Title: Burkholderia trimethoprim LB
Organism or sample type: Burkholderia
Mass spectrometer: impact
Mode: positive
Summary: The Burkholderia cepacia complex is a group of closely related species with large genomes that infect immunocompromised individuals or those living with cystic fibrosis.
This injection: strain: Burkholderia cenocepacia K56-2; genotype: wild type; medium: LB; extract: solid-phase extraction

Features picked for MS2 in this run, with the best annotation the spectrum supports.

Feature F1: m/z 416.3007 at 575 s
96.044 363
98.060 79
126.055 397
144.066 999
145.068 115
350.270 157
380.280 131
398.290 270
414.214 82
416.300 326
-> Best ion formula, uncertain: C22H42NO6+.
Peaks: 416.300 = precursor; 398.290 = C22H40NO5+ (loss of H2O); 380.280 = C22H38NO4+ (loss of 2 H2O); 350.270 = C21H36NO3+ (loss of CH6O3); 144.066 = C6H10NO3+; 126.055 = C6H8NO2+; 98.060 = C5H8NO+; 96.044 = C5H6NO+

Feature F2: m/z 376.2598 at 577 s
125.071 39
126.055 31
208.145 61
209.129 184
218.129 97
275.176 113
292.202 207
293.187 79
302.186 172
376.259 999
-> Composition C21H34N3O3+; not identified further. Likely class: Benzene and substituted derivatives.
Peaks: 376.259 = precursor; 302.186 = C17H24N3O2+ (loss of C4H10O); 293.187 = C16H25N2O3+ (loss of C5H9N); 292.202 = C16H26N3O2+ (loss of C5H8O); 275.176 = C16H23N2O2+; 218.129 = C12H16N3O+; 209.129 = C11H17N2O2+; 208.145 = C11H18N3O+; 126.055 = C6H8NO2+; 125.071 = C6H9N2O+

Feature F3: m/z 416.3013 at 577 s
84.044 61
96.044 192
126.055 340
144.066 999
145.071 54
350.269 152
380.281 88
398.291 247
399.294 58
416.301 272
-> Best ion formula, uncertain: C22H42NO6+.
Peaks: 416.301 = precursor; 398.291 = C22H40NO5+ (loss of H2O); 380.281 = C22H38NO4+ (loss of 2 H2O); 350.269 = C21H36NO3+ (loss of CH6O3); 144.066 = C6H10NO3+; 126.055 = C6H8NO2+; 96.044 = C5H6NO+; 84.044 = C4H6NO+

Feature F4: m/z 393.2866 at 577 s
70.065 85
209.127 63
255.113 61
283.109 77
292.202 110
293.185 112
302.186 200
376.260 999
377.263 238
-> Ion C21H37N4O3+, likely [M+NH4]+ of C21H33N3O3; structure open.
Peaks: 376.260 = C21H34N3O3+ (loss of NH3); 302.186 = C19H26O3+•; 293.185 = C16H25N2O3+; 292.202 = C16H26N3O2+; 70.065 = C4H8N+
Ranked candidates for C21H33N3O3 [M+NH4]+: 62% CC(C)(C)C(=O)Nc1cc(NC(=O)C(C)(C)C)cc(NC(=O)C(C)(C)C)c1; 5% N-[3,5-bis(2-methylbutanoylamino)phenyl]-2-methylbutanamide, CCC(C)C(=O)Nc1cc(NC(=O)C(C)CC)cc(NC(=O)C(C)CC)c1; 33% not listed

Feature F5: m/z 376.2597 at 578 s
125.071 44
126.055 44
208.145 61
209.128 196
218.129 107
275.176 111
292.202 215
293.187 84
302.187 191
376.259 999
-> Composition C21H34N3O3+; not identified further.
Peaks: 376.259 = precursor; 302.187 = C17H24N3O2+ (loss of C4H10O); 293.187 = C19H23N3+•; 292.202 = C16H26N3O2+ (loss of C5H8O); 275.176 = C16H23N2O2+; 218.129 = C12H16N3O+; 209.128 = C11H17N2O2+; 208.145 = C11H18N3O+; 126.055 = C6H8NO2+; 125.071 = C6H9N2O+

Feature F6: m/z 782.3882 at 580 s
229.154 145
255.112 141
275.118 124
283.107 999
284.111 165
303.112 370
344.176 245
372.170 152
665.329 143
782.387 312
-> Not annotated.

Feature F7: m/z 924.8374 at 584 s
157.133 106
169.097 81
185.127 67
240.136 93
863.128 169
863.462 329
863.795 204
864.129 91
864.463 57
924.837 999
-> Unknown.

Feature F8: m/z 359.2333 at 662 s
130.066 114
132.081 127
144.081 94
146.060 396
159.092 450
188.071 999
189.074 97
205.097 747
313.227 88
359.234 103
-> [M+H]+, C21H30N2O3, CCCCCCCCCC(=O)NC(Cc1c[nH]c2ccccc12)C(=O)O, C10:0 N-Acyl Tryptophan [level 2].
Peaks: 359.234 = precursor; 313.227 = C20H29N2O+ (loss of CH2O2); 205.097 = C11H13N2O2+ (piece *NC(Cc1c[nH]c2ccccc12)C(=O)O); 188.071 = C11H10NO2+ (piece *C(Cc1c[nH]c2ccccc12)C(=O)O); 159.092 = C10H11N2+ tryptophan immonium; 146.060 = C9H8NO+; 144.081 = C10H10N+; 132.081 = C9H10N+ (piece *Cc1c[nH]c2ccccc12); 130.066 = C9H8N+ indolylmethyl (quinolinium)

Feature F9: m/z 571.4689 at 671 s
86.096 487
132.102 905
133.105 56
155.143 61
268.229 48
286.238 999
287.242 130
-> Composition C32H63N2O6+; not identified further.
Peaks: 286.238 = C16H32NO3+; 155.143 = C10H19O+; 132.102 = C6H14NO2+; 86.096 = C5H12N+

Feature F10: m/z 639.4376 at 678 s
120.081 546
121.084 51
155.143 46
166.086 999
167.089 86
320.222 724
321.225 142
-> Composition C38H59N2O6+; not identified further.
Peaks: 320.222 = C19H30NO3+; 166.086 = C9H12NO2+; 155.143 = C10H19O+

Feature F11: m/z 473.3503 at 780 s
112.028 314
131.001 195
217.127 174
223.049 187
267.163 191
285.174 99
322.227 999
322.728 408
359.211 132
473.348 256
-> No annotation.

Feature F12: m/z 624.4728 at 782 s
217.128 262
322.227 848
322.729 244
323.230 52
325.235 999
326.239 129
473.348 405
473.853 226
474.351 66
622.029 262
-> No confident match or formula.

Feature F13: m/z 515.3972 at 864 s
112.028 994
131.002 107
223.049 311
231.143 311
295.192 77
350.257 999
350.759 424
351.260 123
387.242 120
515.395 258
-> Unknown.

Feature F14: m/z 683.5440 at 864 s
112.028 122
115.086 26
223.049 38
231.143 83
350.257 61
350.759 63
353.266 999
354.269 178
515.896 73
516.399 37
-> Composition C38H76NaO8+; not identified further.
Peaks: 353.266 = C19H38NaO4+

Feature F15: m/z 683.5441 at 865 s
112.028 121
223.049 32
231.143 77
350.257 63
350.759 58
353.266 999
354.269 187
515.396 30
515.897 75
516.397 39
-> Composition C38H76NaO8+; not identified further.
Peaks: 353.266 = C19H38NaO4+

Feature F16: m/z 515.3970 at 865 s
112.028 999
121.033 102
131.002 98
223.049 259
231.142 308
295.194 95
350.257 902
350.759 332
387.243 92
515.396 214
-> Unassigned.

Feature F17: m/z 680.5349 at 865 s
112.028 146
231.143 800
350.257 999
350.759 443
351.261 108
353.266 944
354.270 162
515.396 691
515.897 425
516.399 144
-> Unknown.

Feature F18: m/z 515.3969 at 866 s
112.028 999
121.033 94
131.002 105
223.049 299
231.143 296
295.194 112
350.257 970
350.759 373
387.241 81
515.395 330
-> No confident match or formula.

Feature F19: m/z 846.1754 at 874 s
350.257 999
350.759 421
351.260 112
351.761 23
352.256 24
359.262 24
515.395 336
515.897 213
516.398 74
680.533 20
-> No confident match or formula.

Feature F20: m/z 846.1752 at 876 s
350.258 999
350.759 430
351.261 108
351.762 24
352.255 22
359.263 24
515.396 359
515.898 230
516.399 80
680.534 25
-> No annotation.
